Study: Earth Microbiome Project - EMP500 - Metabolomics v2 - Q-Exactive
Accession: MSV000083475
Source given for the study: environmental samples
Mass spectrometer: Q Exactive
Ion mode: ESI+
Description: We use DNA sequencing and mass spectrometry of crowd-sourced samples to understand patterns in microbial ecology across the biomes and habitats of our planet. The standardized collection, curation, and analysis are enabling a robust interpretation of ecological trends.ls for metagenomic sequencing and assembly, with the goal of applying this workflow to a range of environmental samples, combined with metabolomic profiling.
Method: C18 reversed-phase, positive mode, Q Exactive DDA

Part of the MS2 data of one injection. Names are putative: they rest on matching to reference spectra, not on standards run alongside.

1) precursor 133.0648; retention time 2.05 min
TALL [> 30 %]	133.0647 [C9H9O+ (precursor)] 105.0699 [C8H9+ (CO lost)]
SHORT [≤ 10 %]	91.0542 [C7H7+ (C2H2O lost)] 79.0544 [C6H7+ (C3H2O lost)] 103.0542 [C8H7+ (CH2O lost)] 115.0542 131.0855 55.0184
-> The ion is C9H9O+. (p = 1.00)

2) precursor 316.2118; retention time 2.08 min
TALL [> 30 %]	102.0914 [C5H12NO+] 316.2120 [C16H30NO5+ (precursor)]
MEDIUM [10–30 %]	123.1169 [C9H15+ (C7H15NO5 lost)]
SHORT [≤ 10 %]	62.0605 [C2H8NO+] 81.0701 [C6H9+] 128.1068 [C7H14NO+ (C9H16O4 lost)] 115.0390 [C5H7O3+] 84.0809 86.0966 109.0286 184.1696
-> Likely formula C16H29NO5 ([M+H]+, ion C16H30NO5+). Likely class: Fatty Acyls. (p = 0.90).
Possible structures for C16H29NO5 [M+H]+ (probability): COC(=O)CCC(=O)OCCN1C(C)(C)CC(O)CC1(C)C, p=0.11; CC1(C)CC(OC(=O)CCCC(=O)O)CC(C)(C)N1CCO (in silico), p=0.03; COC(=O)CCC(=O)OC1CC(C)(C)N(CCO)C(C)(C)C1 (in silico), p=0.03; none of these, p=0.83

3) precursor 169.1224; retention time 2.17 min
TALL [> 30 %]	81.0701 [C6H9+ (C4H8O2 lost)] 123.1168 [C9H15+ (CH2O2 lost)] 95.0855 [C7H11+ (C3H6O2 lost)] 71.0494 [C4H7O+ (C6H10O lost)] 123.0805 [C8H11O+ (C2H6O lost)] 151.0392 111.0440 [C6H7O2+ (C4H10 lost)] 109.0648 [C7H9O+ (C3H8O lost)] 151.1118 [C10H15O+ (H2O lost)] 99.0440 [C5H7O2+ (C5H10 lost)] 169.1224 [C10H17O2+ (precursor)] 109.1012 [C8H13+ (C2H4O2 lost)] 151.0754 97.0647 [C6H9O+ (C4H8O lost)]
MEDIUM [10–30 %]	125.0599 [C7H9O2+ (C3H8 lost)] 107.0855 [C8H11+ (C2H6O2 lost)] 111.0807 [C7H11O+ (C3H6O lost)] 67.0547 [C5H7+ (C5H10O2 lost)] 123.0438 95.0491 [C6H7O+ (C4H10O lost)] 83.0492 [C5H7O+ (C5H10O lost)] 105.0699 [C8H9+ (C2H8O2 lost)] 69.0702 [C5H9+ (C5H8O2 lost)] 55.0547 [C4H7+ (C6H10O2 lost)] 127.0390 93.0700 [C7H9+ (C3H8O2 lost)] 141.0546 79.0545 [C6H7+ (C4H10O2 lost)]
-> The ion is C10H17O2+. (p = 1.00)

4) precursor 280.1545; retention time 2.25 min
TALL [> 30 %]	85.0285 [C4H5O2+ acylcarnitine marker] 280.1542 [C15H22NO4+ (precursor)]
MEDIUM [10–30 %]	262.1435 60.0812 [C3H10N+ protonated trimethylamine]
SHORT [≤ 10 %]	221.0809 [C12H13O4+ (*CC(CC(=O)O)OC(=O)Cc1ccccc1)] 91.0542 [C7H7+ benzyl/tropylium] 144.1019 [C7H14NO2+ (C8H8O2 lost)]
-> Phenylacetyl-carnitine, C15H22NO4, [M]+, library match (level 2). SMILES C[N+](C)(C)CC(CC(=O)O)OC(=O)Cc1ccccc1

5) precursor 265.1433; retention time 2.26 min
TALL [> 30 %]	265.1420 [C15H21O4+ (precursor)] 193.0858 [C11H13O3+ (C4H8O lost)] 139.0390 [C7H7O3+ (C8H14O lost)] 119.0855 [C9H11+ (C6H10O4 lost)]
MEDIUM [10–30 %]	175.0754 [C11H11O2+ (C4H10O2 lost)] 173.1325 [C13H17+ (C2H4O4 lost)] 159.1168 [C12H15+ (C3H6O4 lost)] 135.0804 [C9H11O+ (C6H10O3 lost)] 187.1117 [C13H15O+ (C2H6O3 lost)] 147.0804 [C10H11O+ (C5H10O3 lost)] 165.0908 [C10H13O2+ (C5H8O2 lost)] 93.0698 [C7H9+ (C8H12O4 lost)] 247.1325 [C15H19O3+ (H2O lost)] 201.1271 [C14H17O+ (CH2O2 + H2O lost)] 161.0959 [C11H13O+ (C4H8O3 lost)] 131.0851 [C10H11+ (C5H10O4 lost)] 95.0492 [C6H7O+ (C9H14O3 lost)] 105.0699 [C8H9+ (C7H12O4 lost)] 145.1010 [C11H13+ (C4H8O4 lost)] 159.0807 [C11H11O+ (C4H10O3 lost)] 121.0281 [C7H5O2+ (C8H16O2 lost)] 121.0650 [C8H9O+ (C7H12O3 lost)] 109.0650 [C7H9O+ (C8H12O3 lost)] 107.0855 [C8H11+ (C7H10O4 lost)] 111.0441 [C6H7O2+ (C9H14O2 lost)] 205.1230 [C13H17O2+ (C2H4O2 lost)] 95.0854 [C7H11+ (C8H10O4 lost)]
SHORT [≤ 10 %]	81.0701 [C6H9+ (C9H12O4 lost)]
-> The ion is C15H21O4+. (p = 1.00)

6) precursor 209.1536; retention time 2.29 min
TALL [> 30 %]	149.0961 [C10H13O+ (C3H8O lost)] 131.0855 [C10H11+ (C3H10O2 lost)] 145.1011 [C11H13+ (C2H8O2 lost)] 191.1065 107.0855 [C8H11+ (C5H10O2 lost)] 163.1117 [C11H15O+ (C2H6O lost)] 121.1011 [C9H13+ (C4H8O2 lost)]
MEDIUM [10–30 %]	121.0648 [C8H9O+ (C5H12O lost)] 125.0961 [C8H13O+ (C5H8O lost)] 93.0699 [C7H9+ (C6H12O2 lost)] 71.0494 [C4H7O+ (C9H14O lost)] 209.1527 [C13H21O2+ (precursor)] 79.0544 [C6H7+ (C7H14O2 lost)] 105.0699 [C8H9+ (C5H12O2 lost)] 69.0702 [C5H9+ (C8H12O2 lost)] 153.0546 107.0491 [C7H7O+ (C6H14O lost)]
SHORT [≤ 10 %]	91.0542 [C7H7+ (C6H14O2 lost)] 83.0493 [C5H7O+ (C8H14O lost)] 119.0856 [C9H11+ (C4H10O2 lost)] 135.0803 [C9H11O+ (C4H10O lost)] 125.0597 [C7H9O2+ (C6H12 lost)] 151.1117 [C10H15O+ (C3H6O lost)] 191.1428 [C13H19O+ (H2O lost)] 135.1167 [C10H15+ (C3H6O2 lost)] 167.1067 [C10H15O2+ (C3H6 lost)] 167.0702 109.0648 [C7H9O+ (C6H12O lost)]
-> The ion is C13H21O2+. (p = 1.00)

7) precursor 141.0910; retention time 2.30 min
TALL [> 30 %]	81.0700 [C6H9+ (C2H4O2 lost)] 95.0855 [C7H11+ (CH2O2 lost)] 123.0804 [C8H11O+ (H2O lost)] 141.0909 [C8H13O2+ (precursor)]
MEDIUM [10–30 %]	67.0546 [C5H7+ (C3H6O2 lost)] 99.0805 [C6H11O+ (C2H2O lost)] 95.0492 [C6H7O+ (C2H6O lost)] 69.0338 [C4H5O+ (C4H8O lost)] 71.0494 [C4H7O+ (C4H6O lost)] 97.0648 [C6H9O+ (C2H4O lost)] 99.0441 [C5H7O2+ (C3H6 lost)]
SHORT [≤ 10 %]	113.0596 [C6H9O2+ (C2H4 lost)] 57.0340 [C3H5O+ (C5H8O lost)] 79.0543 [C6H7+ (C2H6O2 lost)] 55.0548 [C4H7+ (C4H6O2 lost)] 69.0702 [C5H9+ (C3H4O2 lost)] 93.0697 [C7H9+ (CH4O2 lost)] 123.1165 56.9653 83.0493 [C5H7O+ (C3H6O lost)] 85.0649 [C5H9O+ (C3H4O lost)] 81.0336 [C5H5O+ (C3H8O lost)] 85.0285 [C4H5O2+ (C4H8 lost)] 123.0441 105.0701 53.0391 71.0131 55.0184
-> Likely formula C8H12O2 ([M+H]+, ion C8H13O2+). (p = 0.80)

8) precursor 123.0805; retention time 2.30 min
TALL [> 30 %]	81.0700 [C6H9+ (C2H2O lost)] 123.0803 [C8H11O+ (precursor)] 95.0855 [C7H11+ (CO lost)] 67.0546 [C5H7+ (C3H4O lost)]
MEDIUM [10–30 %]	79.0544 [C6H7+ (C2H4O lost)] 95.0491 [C6H7O+ (C2H4 lost)] 93.0699 [C7H9+ (CH2O lost)]
SHORT [≤ 10 %]	55.0547 [C4H7+ (C4H4O lost)] 105.0699 [C8H9+ (H2O lost)] 81.0336 [C5H5O+ (C3H6 lost)] 57.0704 55.0183 91.0542 108.0569
-> The ion is C8H11O+. Likely class: Phenols. (p = 1.00)

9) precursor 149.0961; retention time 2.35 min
TALL [> 30 %]	149.0961 [C10H13O+ (precursor)] 107.0855 [C8H11+ (C2H2O lost)]
MEDIUM [10–30 %]	131.0855 [C10H11+ (H2O lost)] 93.0699 [C7H9+ (C3H4O lost)] 105.0699 [C8H9+ (C2H4O lost)] 79.0544 [C6H7+ (C4H6O lost)] 121.0648 [C8H9O+ (C2H4 lost)] 107.0491 [C7H7O+ (C3H6 lost)] 91.0542 [C7H7+ (C3H6O lost)] 121.1011 [C9H13+ (CO lost)]
SHORT [≤ 10 %]	105.0335 [C7H5O+ (C3H8 lost)] 55.0184 [C3H3O+ (C7H10 lost)] 67.0546 [C5H7+ (C5H6O lost)] 119.0854 [C9H11+ (CH2O lost)] 95.0492 [C6H7O+ (C4H6 lost)] 132.0525 103.0539 [C8H7+ (C2H6O lost)] 129.0697 131.0498 81.0701 [C6H9+ (C4H4O lost)] 116.0619 55.0547 69.0338 109.0648
-> The ion is C10H13O+. (p = 1.00)

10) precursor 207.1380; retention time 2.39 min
TALL [> 30 %]	95.0855 [C7H11+ (C6H8O2 lost)] 119.0854 [C9H11+ (C4H8O2 lost)] 147.0803 [C10H11O+ (C3H8O lost)] 123.0803 [C8H11O+ (C5H8O lost)] 161.0960 [C11H13O+ (C2H6O lost)] 207.1375 [C13H19O2+ (precursor)] 149.0960 [C10H13O+ (C3H6O lost)] 133.1010 [C10H13+ (C3H6O2 lost)] 105.0698 [C8H9+ (C5H10O2 lost)] 143.0854 [C11H11+ (C2H8O2 lost)] 161.1323 [C12H17+ (CH2O2 lost)]
MEDIUM [10–30 %]	189.1271 [C13H17O+ (H2O lost)] 91.0542 [C7H7+ (C6H12O2 lost)] 107.0854 [C8H11+ (C5H8O2 lost)] 189.0908 67.0545 [C5H7+ (C8H12O2 lost)] 147.1166 [C11H15+ (C2H4O2 lost)] 129.0697 [C10H9+ (C3H10O2 lost)] 121.1011 [C9H13+ (C4H6O2 lost)] 165.0909 [C10H13O2+ (C3H6 lost)] 165.1273 [C11H17O+ (C2H2O lost)] 93.0698 [C7H9+ (C6H10O2 lost)] 137.0959 [C9H13O+ (C4H6O lost)] 179.1064 [C11H15O2+ (C2H4 lost)] 69.0337 [C4H5O+ (C9H14O lost)]
SHORT [≤ 10 %]	85.0649 [C5H9O+ (C8H10O lost)] 123.1165 [C9H15+ (C4H4O2 lost)] 163.1117 [C11H15O+ (C2H4O lost)]
-> The ion is C13H19O2+. (p = 1.00).
Possible structures for C13H18O2 [M+H]+ (probability): 4-Oxo-b-ionone, CC(=O)C=CC1=C(C)C(=O)CCC1(C)C, p=0.08; 3,5,5-trimethyl-4-[(E)-3-oxobut-1-enyl]cyclohex-2-en-1-one, CC(=O)C=CC1C(C)=CC(=O)CC1(C)C, p=0.05; none of these, p=0.87

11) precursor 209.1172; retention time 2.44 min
TALL [> 30 %]	149.0960 [C10H13O+ (C2H4O2 lost)] 209.1171 [C12H17O3+ (precursor)] 131.0854 [C10H11+ (C2H6O3 lost)] 191.1065 [C12H15O2+ (H2O lost)] 145.1011 [C11H13+ (CH2O2 + H2O lost)] 163.1117 [C11H15O+ (CH2O2 lost)] 107.0855 [C8H11+ (C4H6O3 lost)]
MEDIUM [10–30 %]	121.1011 [C9H13+ (C3H4O3 lost)] 121.0648 [C8H9O+ (C4H8O2 lost)] 93.0699 [C7H9+ (C5H8O3 lost)] 71.0494 [C4H7O+ (C8H10O2 lost)] 79.0544 [C6H7+ (C6H10O3 lost)] 105.0699 [C8H9+ (C4H8O3 lost)] 165.0910 [C10H13O2+ (C2H4O lost)] 107.0490 [C7H7O+ (C5H10O2 lost)] 153.0545 [C8H9O3+ (C4H8 lost)] 167.1068 [C10H15O2+ (C2H2O lost)] 125.0597 [C7H9O2+ (C5H8O lost)] 69.0702 [C5H9+ (C7H8O3 lost)]
SHORT [≤ 10 %]	119.0855 [C9H11+ (C3H6O3 lost)] 91.0542 [C7H7+ (C5H10O3 lost)] 173.0960 [C12H13O+ (2 H2O lost)] 67.0546 [C5H7+ (C7H10O3 lost)] 135.1167 [C10H15+ (C2H2O3 lost)] 83.0492 [C5H7O+ (C7H10O2 lost)] 147.0804 [C10H11O+ (C2H6O2 lost)] 109.0647 [C7H9O+ (C5H8O2 lost)] 95.0491 [C6H7O+ (C6H10O2 lost)]
-> The ion is C12H17O3+. (p = 1.00)

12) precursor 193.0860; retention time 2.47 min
TALL [> 30 %]	161.0596 [C10H9O2+ (CH4O lost)] 133.1010 133.0647 [C9H9O+ (C2H4O2 lost)] 105.0698 [C8H9+ (C3H4O3 lost)]
MEDIUM [10–30 %]	147.1167 193.0856 [C11H13O3+ (precursor)] 119.0855 [C9H11+ (C2H2O3 lost)] 91.0542 [C7H7+ (C4H6O3 lost)] 175.1116
SHORT [≤ 10 %]	115.0542 [C9H7+ (C2H6O3 lost)] 143.0603 131.0854 [C10H11+ (CH2O3 lost)] 83.0492 [C5H7O+ (C6H6O2 lost)] 95.0491 [C6H7O+ (C5H6O2 lost)] 79.0544 [C6H7+ (C5H6O3 lost)] 175.0753 93.0699 107.0855 81.0699 103.0541 147.0805 151.1117 95.0855 55.0183 149.0961 69.0702 137.0593 109.0648
-> The ion is C11H13O3+. (p = 1.00)
